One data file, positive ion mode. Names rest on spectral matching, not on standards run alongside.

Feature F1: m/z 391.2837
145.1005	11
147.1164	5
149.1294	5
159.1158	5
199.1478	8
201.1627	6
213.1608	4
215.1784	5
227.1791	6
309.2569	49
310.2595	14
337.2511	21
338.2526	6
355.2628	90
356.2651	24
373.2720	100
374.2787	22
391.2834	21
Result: Putatively 12-Ketolithocholic acid (C24H38O4, [M+H]+): CC(CCC(=O)O)C1CCC2C3CCC4CC(O)CCC4(C)C3CC(=O)C12C. It comes off at 308 s.
Peaks: m/z 373.2720 C24H37O3+ loss of H2O; m/z 355.2628 C24H35O2+ loss of 2 H2O; m/z 337.2511 C24H33O+ loss of 3 H2O; m/z 309.2569 C23H33+ loss of CH6O4; m/z 227.1791 C17H23+; m/z 215.1784 C16H23+; m/z 201.1627 C15H21+; m/z 199.1478 C15H19+; m/z 145.1005 C11H13+

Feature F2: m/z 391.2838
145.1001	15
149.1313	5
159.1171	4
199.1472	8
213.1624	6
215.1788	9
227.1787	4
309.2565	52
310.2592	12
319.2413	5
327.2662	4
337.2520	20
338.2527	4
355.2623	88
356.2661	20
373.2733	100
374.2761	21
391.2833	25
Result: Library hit: 12-Ketolithocholic acid; C24H38O4; [M+H]+; CC(CCC(=O)O)C1CCC2C3CCC4CC(O)CCC4(C)C3CC(=O)C12C. It comes off at 309 s.
Peaks: m/z 391.2833 C24H39O4+ (precursor); m/z 373.2733 C24H37O3+ loss of H2O; m/z 355.2623 C24H35O2+ loss of 2 H2O; m/z 337.2520 C24H33O+ loss of 3 H2O; m/z 327.2662 C23H35O+ loss of CH2O2 + H2O; m/z 319.2413 C24H31+ loss of H8O4; m/z 309.2565 C23H33+ loss of CH6O4; m/z 227.1787 C17H23+; m/z 215.1788 C16H23+; m/z 213.1624 C16H21+; m/z 199.1472 C15H19+; m/z 149.1313 C11H17+; m/z 145.1001 C11H13+

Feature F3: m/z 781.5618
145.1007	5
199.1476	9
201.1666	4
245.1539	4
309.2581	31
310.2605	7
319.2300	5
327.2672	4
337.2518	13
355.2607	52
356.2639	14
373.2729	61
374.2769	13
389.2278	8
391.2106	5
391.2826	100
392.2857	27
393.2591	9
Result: Composition C48H77O8+; not identified further. Likely class: Steroids and steroid derivatives. (p = 1.00). It comes off at 310 s.
Peaks: m/z 391.2826 C24H39O4+; m/z 391.2106 C22H31O6+; m/z 373.2729 C24H37O3+; m/z 355.2607 C24H35O2+; m/z 337.2518 C24H33O+; m/z 327.2672 C23H35O+; m/z 309.2581 C23H33+; m/z 245.1539 C16H21O2+; m/z 199.1476 C15H19+; m/z 145.1007 C11H13+

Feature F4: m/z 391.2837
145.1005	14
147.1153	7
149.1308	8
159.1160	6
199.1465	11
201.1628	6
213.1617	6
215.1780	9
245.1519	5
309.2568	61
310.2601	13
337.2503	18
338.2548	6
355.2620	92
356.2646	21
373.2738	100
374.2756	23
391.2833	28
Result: [M+H]+, C24H38O4, CC(CCC(=O)O)C1CCC2C3CCC4CC(O)CCC4(C)C3CC(=O)C12C, 12-Ketolithocholic acid [level 2]. Compound class: Lipids and lipid-like molecules / Steroids and steroid derivatives. It comes off at 310 s.
Peaks: m/z 391.2833 C24H39O4+ (precursor); m/z 373.2738 C24H37O3+ loss of H2O; m/z 355.2620 C24H35O2+ loss of 2 H2O; m/z 337.2503 C24H33O+ loss of 3 H2O; m/z 309.2568 C23H33+ loss of CH6O4; m/z 245.1519 C16H21O2+; m/z 215.1780 C16H23+; m/z 213.1617 C16H21+; m/z 201.1628 C15H21+; m/z 199.1465 C15H19+; m/z 149.1308 C11H17+; m/z 145.1005 C11H13+

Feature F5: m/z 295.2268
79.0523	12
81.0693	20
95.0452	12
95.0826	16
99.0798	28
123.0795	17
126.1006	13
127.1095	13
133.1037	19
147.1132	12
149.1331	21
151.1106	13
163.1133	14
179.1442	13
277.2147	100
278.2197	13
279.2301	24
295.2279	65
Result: Composition C18H31O3+; not identified further. (p = 0.99). It comes off at 312 s.
Peaks: m/z 295.2279 C18H31O3+ (precursor); m/z 277.2147 C18H29O2+ loss of H2O; m/z 179.1442 C12H19O+; m/z 151.1106 C10H15O+; m/z 149.1331 C11H17+; m/z 123.0795 C8H11O+; m/z 99.0798 C6H11O+; m/z 81.0693 C6H9+; m/z 79.0523 C6H7+

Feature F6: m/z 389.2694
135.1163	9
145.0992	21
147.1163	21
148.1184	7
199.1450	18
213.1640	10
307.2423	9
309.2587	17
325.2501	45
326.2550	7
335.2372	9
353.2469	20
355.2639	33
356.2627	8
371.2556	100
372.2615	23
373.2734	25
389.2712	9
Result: Composition C24H37O4+; not identified further. (p = 1.00). It comes off at 312 s.
Peaks: m/z 389.2712 C24H37O4+ (precursor); m/z 371.2556 C24H35O3+ loss of H2O; m/z 353.2469 C24H33O2+ loss of 2 H2O; m/z 335.2372 C24H31O+ loss of 3 H2O; m/z 325.2501 C23H33O+ loss of CH2O2 + H2O; m/z 309.2587 C23H33+ loss of CH4O4; m/z 307.2423 C23H31+ loss of CH6O4; m/z 213.1640 C16H21+; m/z 147.1163 C11H15+; m/z 145.0992 C11H13+; m/z 135.1163 C10H15+

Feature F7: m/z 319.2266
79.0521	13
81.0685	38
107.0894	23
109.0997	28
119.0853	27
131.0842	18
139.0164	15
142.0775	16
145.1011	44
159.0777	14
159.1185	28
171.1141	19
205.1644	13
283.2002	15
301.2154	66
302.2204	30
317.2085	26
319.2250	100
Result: Composition C20H31O3+; not identified further. (p = 0.98). It comes off at 314 s.
Peaks: m/z 319.2250 C20H31O3+ (precursor); m/z 301.2154 C20H29O2+ loss of H2O; m/z 145.1011 C11H13+; m/z 131.0842 C10H11+; m/z 119.0853 C9H11+; m/z 109.0997 C8H13+; m/z 81.0685 C6H9+

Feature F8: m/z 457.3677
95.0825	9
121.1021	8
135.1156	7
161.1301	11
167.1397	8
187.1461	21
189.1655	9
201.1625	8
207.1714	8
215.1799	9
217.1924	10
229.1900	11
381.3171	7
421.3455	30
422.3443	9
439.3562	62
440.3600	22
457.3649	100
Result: Composition C30H49O3+; not identified further. (p = 0.94). It comes off at 315 s.
Peaks: m/z 457.3649 C30H49O3+ (precursor); m/z 439.3562 C30H47O2+ loss of H2O; m/z 421.3455 C30H45O+ loss of 2 H2O; m/z 381.3171 C27H41O+ loss of C3H8O2; m/z 217.1924 C16H25+; m/z 215.1799 C16H23+; m/z 201.1625 C15H21+; m/z 187.1461 C14H19+; m/z 135.1156 C10H15+; m/z 121.1021 C9H13+

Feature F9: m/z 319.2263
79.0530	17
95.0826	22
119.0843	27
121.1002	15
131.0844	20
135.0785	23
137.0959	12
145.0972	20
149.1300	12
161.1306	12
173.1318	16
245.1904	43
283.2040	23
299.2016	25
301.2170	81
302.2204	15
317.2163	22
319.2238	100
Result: Composition C20H31O3+; not identified further. (p = 0.98). It comes off at 316 s.
Peaks: m/z 319.2238 C20H31O3+ (precursor); m/z 301.2170 C20H29O2+ loss of H2O; m/z 283.2040 C20H27O+ loss of 2 H2O; m/z 245.1904 C17H25O+ loss of C3H6O2; m/z 173.1318 C13H17+; m/z 161.1306 C12H17+; m/z 137.0959 C9H13O+; m/z 135.0785 C9H11O+; m/z 131.0844 C10H11+; m/z 121.1002 C9H13+; m/z 119.0843 C9H11+; m/z 79.0530 C6H7+

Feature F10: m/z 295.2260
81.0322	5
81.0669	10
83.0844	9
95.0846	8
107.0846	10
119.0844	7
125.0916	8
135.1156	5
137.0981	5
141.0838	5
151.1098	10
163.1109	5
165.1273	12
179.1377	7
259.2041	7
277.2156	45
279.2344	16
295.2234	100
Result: Composition C18H31O3+; not identified further. (p = 0.99). It comes off at 317 s.
Peaks: m/z 295.2234 C18H31O3+ (precursor); m/z 277.2156 C18H29O2+ loss of H2O; m/z 259.2041 C18H27O+ loss of 2 H2O; m/z 165.1273 C11H17O+; m/z 163.1109 C11H15O+; m/z 151.1098 C10H15O+; m/z 135.1156 C10H15+; m/z 119.0844 C9H11+; m/z 107.0846 C8H11+; m/z 95.0846 C7H11+; m/z 83.0844 C6H11+; m/z 81.0322 C5H5O+

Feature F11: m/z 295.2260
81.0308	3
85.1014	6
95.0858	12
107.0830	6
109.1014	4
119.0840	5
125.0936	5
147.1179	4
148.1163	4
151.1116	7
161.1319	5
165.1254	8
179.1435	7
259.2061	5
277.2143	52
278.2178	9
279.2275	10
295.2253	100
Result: Composition C18H31O3+; not identified further. (p = 1.00). It comes off at 317 s.
Peaks: m/z 295.2253 C18H31O3+ (precursor); m/z 277.2143 C18H29O2+ loss of H2O; m/z 259.2061 C18H27O+ loss of 2 H2O; m/z 179.1435 C12H19O+; m/z 165.1254 C11H17O+; m/z 161.1319 C12H17+; m/z 151.1116 C10H15O+; m/z 147.1179 C11H15+; m/z 119.0840 C9H11+; m/z 109.1014 C8H13+; m/z 95.0858 C7H11+; m/z 85.1014 C6H13+

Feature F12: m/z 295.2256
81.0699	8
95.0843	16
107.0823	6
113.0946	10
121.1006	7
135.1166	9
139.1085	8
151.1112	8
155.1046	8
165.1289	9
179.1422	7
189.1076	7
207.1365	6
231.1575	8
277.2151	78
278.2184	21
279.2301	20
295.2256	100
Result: Composition C18H31O3+; not identified further. Likely class: Fatty Acyls. (p = 0.99). It comes off at 318 s.
Peaks: m/z 295.2256 C18H31O3+ (precursor); m/z 277.2151 C18H29O2+ loss of H2O; m/z 207.1365 C13H19O2+ loss of C5H12O; m/z 179.1422 C12H19O+; m/z 155.1046 C9H15O2+; m/z 151.1112 C10H15O+; m/z 135.1166 C10H15+; m/z 121.1006 C9H13+; m/z 113.0946 C7H13O+; m/z 95.0843 C7H11+; m/z 81.0699 C6H9+

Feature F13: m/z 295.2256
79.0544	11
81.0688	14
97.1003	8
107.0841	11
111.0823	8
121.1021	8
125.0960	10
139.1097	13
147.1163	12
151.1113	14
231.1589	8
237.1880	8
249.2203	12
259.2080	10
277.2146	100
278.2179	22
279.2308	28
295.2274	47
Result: Composition C18H31O3+; not identified further. (p = 1.00). It comes off at 319 s.
Peaks: m/z 295.2274 C18H31O3+ (precursor); m/z 277.2146 C18H29O2+ loss of H2O; m/z 259.2080 C18H27O+ loss of 2 H2O; m/z 249.2203 C17H29O+ loss of CH2O2; m/z 151.1113 C10H15O+; m/z 147.1163 C11H15+; m/z 139.1097 C9H15O+; m/z 125.0960 C8H13O+; m/z 121.1021 C9H13+; m/z 107.0841 C8H11+; m/z 97.1003 C7H13+; m/z 81.0688 C6H9+; m/z 79.0544 C6H7+

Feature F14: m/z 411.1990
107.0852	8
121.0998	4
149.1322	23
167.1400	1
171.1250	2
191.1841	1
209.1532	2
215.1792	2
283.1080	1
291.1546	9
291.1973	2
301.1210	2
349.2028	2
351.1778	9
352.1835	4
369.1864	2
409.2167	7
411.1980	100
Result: Ion C19H32NaO8+, likely [M+Na]+ of C19H32O8; structure open. Likely class: Carboxylic acids and derivatives. (p = 0.92). It comes off at 319 s.
Peaks: m/z 411.1980 C19H32NaO8+ (precursor); m/z 369.1864 C17H30NaO7+ loss of C2H2O; m/z 351.1778 C17H28NaO6+ loss of C2H4O2; m/z 291.1973 C18H27O3+; m/z 291.1546 C15H24NaO4+; m/z 215.1792 C16H23+; m/z 209.1532 C13H21O2+; m/z 167.1400 C9H20NaO+; m/z 149.1322 C11H17+; m/z 107.0852 C8H11+

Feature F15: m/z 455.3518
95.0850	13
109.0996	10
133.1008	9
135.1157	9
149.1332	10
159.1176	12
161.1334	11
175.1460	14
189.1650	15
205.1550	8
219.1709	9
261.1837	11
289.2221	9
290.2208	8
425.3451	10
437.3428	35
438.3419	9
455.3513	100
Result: Composition C30H47O3+; not identified further. (p = 0.99). It comes off at 322 s.
Possible structures for C30H46O3 [M+H]+ (probability): 0.05 CC1C(=O)CCC2C1(C)CCC1C2(C)CCC2(C)C3CC4(C)CCC3(CCC12C)C(=O)OC4; 0.04 CC1C(=O)CCC2C1(C)CCC1C2(C)CC(=O)C2(C)C3CC(C)(C)CCC3(C=O)CCC12C; 0.03 CC1(C)CCC23CCC4(C)C(CCC5C6(C)C=C(O)C(=O)C(C)(C)C6CCC54C)C2C1OC3; 0.88 not listed
Peaks: m/z 455.3513 C30H47O3+ (precursor); m/z 437.3428 C30H45O2+ loss of H2O; m/z 425.3451 C29H45O2+ loss of CH2O; m/z 261.1837 C17H25O2+; m/z 189.1650 C14H21+; m/z 175.1460 C13H19+; m/z 161.1334 C12H17+; m/z 159.1176 C12H15+; m/z 149.1332 C11H17+; m/z 135.1157 C10H15+; m/z 133.1008 C10H13+; m/z 109.0996 C8H13+; m/z 95.0850 C7H11+

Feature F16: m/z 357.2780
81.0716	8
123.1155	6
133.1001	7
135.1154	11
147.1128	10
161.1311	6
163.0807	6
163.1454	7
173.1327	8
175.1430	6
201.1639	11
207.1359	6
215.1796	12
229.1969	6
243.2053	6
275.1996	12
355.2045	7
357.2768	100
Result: Composition C24H37O2+; not identified further. (p = 0.96). It comes off at 322 s.
Peaks: m/z 357.2768 C24H37O2+ (precursor); m/z 275.1996 C18H27O2+ loss of C6H10; m/z 229.1969 C17H25+; m/z 215.1796 C16H23+; m/z 207.1359 C13H19O2+; m/z 201.1639 C15H21+; m/z 173.1327 C13H17+; m/z 161.1311 C12H17+; m/z 135.1154 C10H15+; m/z 133.1001 C10H13+; m/z 123.1155 C9H15+

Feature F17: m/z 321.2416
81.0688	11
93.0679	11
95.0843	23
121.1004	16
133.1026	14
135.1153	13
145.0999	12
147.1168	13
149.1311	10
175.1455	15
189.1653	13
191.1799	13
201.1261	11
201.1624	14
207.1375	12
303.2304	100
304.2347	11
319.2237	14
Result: Composition C20H33O3+; not identified further. (p = 1.00). It comes off at 323 s.
Peaks: m/z 303.2304 C20H31O2+ loss of H2O; m/z 207.1375 C13H19O2+; m/z 201.1624 C15H21+; m/z 191.1799 C14H23+; m/z 189.1653 C14H21+; m/z 149.1311 C11H17+; m/z 147.1168 C11H15+; m/z 145.0999 C11H13+; m/z 135.1153 C10H15+; m/z 133.1026 C10H13+; m/z 121.1004 C9H13+; m/z 95.0843 C7H11+; m/z 93.0679 C7H9+; m/z 81.0688 C6H9+

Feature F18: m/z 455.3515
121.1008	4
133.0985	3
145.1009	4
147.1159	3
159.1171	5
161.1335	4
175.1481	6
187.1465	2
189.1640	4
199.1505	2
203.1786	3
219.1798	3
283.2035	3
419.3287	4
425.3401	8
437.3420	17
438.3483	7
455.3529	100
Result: Composition C30H47O3+; not identified further. (p = 0.99). It comes off at 324 s.
Peaks: m/z 455.3529 C30H47O3+ (precursor); m/z 437.3420 C30H45O2+ loss of H2O; m/z 425.3401 C29H45O2+ loss of CH2O; m/z 419.3287 C30H43O+ loss of 2 H2O; m/z 283.2035 C20H27O+; m/z 203.1786 C15H23+; m/z 189.1640 C14H21+; m/z 187.1465 C14H19+; m/z 175.1481 C13H19+; m/z 161.1335 C12H17+; m/z 159.1171 C12H15+; m/z 147.1159 C11H15+; m/z 145.1009 C11H13+; m/z 121.1008 C9H13+

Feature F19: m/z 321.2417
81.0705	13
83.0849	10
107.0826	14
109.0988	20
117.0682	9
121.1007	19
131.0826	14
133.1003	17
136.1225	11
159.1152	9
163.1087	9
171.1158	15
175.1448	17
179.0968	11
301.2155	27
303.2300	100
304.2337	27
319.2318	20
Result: Composition C20H33O3+; not identified further. (p = 0.99). It comes off at 324 s.
Peaks: m/z 303.2300 C20H31O2+ loss of H2O; m/z 171.1158 C13H15+; m/z 159.1152 C12H15+; m/z 133.1003 C10H13+; m/z 121.1007 C9H13+; m/z 117.0682 C9H9+; m/z 83.0849 C6H11+; m/z 81.0705 C6H9+

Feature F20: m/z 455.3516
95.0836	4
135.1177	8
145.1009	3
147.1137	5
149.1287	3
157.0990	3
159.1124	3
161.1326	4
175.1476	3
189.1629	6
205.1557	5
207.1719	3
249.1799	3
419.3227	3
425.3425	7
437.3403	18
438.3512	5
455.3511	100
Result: Composition C30H47O3+; not identified further. (p = 0.95). It comes off at 325 s.
Peaks: m/z 455.3511 C30H47O3+ (precursor); m/z 437.3403 C30H45O2+ loss of H2O; m/z 425.3425 C29H45O2+ loss of CH2O; m/z 207.1719 C14H23O+; m/z 189.1629 C14H21+; m/z 175.1476 C13H19+; m/z 161.1326 C12H17+; m/z 145.1009 C11H13+; m/z 135.1177 C10H15+; m/z 95.0836 C7H11+

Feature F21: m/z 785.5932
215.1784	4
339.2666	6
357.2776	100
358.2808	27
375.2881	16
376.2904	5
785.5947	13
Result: Composition C48H81O8+; not identified further. Likely class: Steroids and steroid derivatives. (p = 1.00). It comes off at 327 s.
Peaks: m/z 785.5947 C48H81O8+ (precursor); m/z 375.2881 C24H39O3+; m/z 357.2776 C24H37O2+; m/z 339.2666 C24H35O+; m/z 215.1784 C16H23+

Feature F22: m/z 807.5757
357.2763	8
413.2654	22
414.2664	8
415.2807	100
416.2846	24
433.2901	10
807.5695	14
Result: Composition C48H80NaO8+; not identified further. (p = 1.00). It comes off at 327 s.

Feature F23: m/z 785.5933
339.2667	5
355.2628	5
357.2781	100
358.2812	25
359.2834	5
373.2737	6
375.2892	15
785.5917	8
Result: Composition C48H81O8+; not identified further. Likely class: Steroids and steroid derivatives. (p = 1.00). It comes off at 328 s.
Peaks: m/z 785.5917 C48H81O8+ (precursor); m/z 375.2892 C24H39O3+; m/z 373.2737 C24H37O3+; m/z 357.2781 C24H37O2+; m/z 355.2628 C24H35O2+; m/z 339.2667 C24H35O+

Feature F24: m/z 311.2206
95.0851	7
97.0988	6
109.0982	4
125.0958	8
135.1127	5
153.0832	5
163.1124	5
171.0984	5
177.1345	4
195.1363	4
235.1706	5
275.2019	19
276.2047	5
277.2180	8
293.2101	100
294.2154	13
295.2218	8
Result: Composition C18H31O4+; not identified further. (p = 0.98). It comes off at 332 s.
Peaks: m/z 293.2101 C18H29O3+ loss of H2O; m/z 275.2019 C18H27O2+ loss of 2 H2O; m/z 235.1706 C15H23O2+ loss of C3H8O2; m/z 195.1363 C12H19O2+; m/z 163.1124 C11H15O+; m/z 125.0958 C8H13O+; m/z 95.0851 C7H11+

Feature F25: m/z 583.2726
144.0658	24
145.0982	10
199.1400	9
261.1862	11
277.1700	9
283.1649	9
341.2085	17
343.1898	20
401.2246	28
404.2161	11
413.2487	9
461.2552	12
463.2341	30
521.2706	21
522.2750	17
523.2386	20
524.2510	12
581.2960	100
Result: No annotation. It comes off at 333 s.

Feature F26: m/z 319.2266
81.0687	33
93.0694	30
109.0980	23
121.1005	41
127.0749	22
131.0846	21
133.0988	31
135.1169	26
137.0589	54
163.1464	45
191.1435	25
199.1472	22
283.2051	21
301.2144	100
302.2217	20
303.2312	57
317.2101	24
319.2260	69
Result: Composition C20H31O3+; not identified further. (p = 1.00). It comes off at 341 s.
Peaks: m/z 319.2260 C20H31O3+ (precursor); m/z 301.2144 C20H29O2+ loss of H2O; m/z 283.2051 C20H27O+ loss of 2 H2O; m/z 199.1472 C15H19+; m/z 191.1435 C13H19O+; m/z 163.1464 C12H19+; m/z 137.0589 C8H9O2+; m/z 135.1169 C10H15+; m/z 131.0846 C10H11+; m/z 127.0749 C7H11O2+; m/z 121.1005 C9H13+; m/z 93.0694 C7H9+; m/z 81.0687 C6H9+

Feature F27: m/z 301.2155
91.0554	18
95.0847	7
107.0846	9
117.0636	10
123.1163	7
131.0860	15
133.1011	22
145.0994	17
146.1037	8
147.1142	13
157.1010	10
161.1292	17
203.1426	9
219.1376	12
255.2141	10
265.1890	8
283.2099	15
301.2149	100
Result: Composition C20H29O2+; not identified further. (p = 0.99). It comes off at 342 s.
Peaks: m/z 301.2149 C20H29O2+ (precursor); m/z 219.1376 C14H19O2+ loss of C6H10; m/z 203.1426 C14H19O+ loss of C6H10O; m/z 157.1010 C12H13+; m/z 145.0994 C11H13+; m/z 133.1011 C10H13+; m/z 131.0860 C10H11+; m/z 123.1163 C9H15+; m/z 107.0846 C8H11+; m/z 95.0847 C7H11+; m/z 91.0554 C7H7+

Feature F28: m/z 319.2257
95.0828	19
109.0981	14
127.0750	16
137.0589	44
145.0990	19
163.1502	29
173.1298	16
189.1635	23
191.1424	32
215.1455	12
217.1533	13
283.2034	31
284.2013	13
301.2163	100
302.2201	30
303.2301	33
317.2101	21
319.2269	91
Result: Composition C20H31O3+; not identified further. (p = 0.99). It comes off at 342 s.
Peaks: m/z 319.2269 C20H31O3+ (precursor); m/z 301.2163 C20H29O2+ loss of H2O; m/z 283.2034 C20H27O+ loss of 2 H2O; m/z 191.1424 C13H19O+; m/z 189.1635 C14H21+; m/z 137.0589 C8H9O2+; m/z 127.0750 C7H11O2+

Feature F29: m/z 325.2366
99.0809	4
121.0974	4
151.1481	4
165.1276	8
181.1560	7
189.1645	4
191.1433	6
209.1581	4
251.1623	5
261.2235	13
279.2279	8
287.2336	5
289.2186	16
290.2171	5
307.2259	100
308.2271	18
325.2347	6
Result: Ion C19H33O4+, likely [M+H]+ of C19H32O4; structure open. (p = 0.81). It comes off at 345 s.
Peaks: m/z 325.2347 C19H33O4+ (precursor); m/z 307.2259 C19H31O3+ loss of H2O; m/z 289.2186 C19H29O2+ loss of 2 H2O; m/z 261.2235 C18H29O+ loss of CH2O2 + H2O; m/z 251.1623 C15H23O3+ loss of C4H10O; m/z 191.1433 C13H19O+; m/z 189.1645 C14H21+; m/z 165.1276 C11H17O+; m/z 151.1481 C11H19+; m/z 99.0809 C6H11O+

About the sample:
Sample origin: Homo sapiens
MS platform: maXis
Study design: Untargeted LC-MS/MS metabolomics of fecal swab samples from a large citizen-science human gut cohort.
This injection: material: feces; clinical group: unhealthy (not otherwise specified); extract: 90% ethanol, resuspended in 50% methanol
Data set: AmericanGut3K dataset
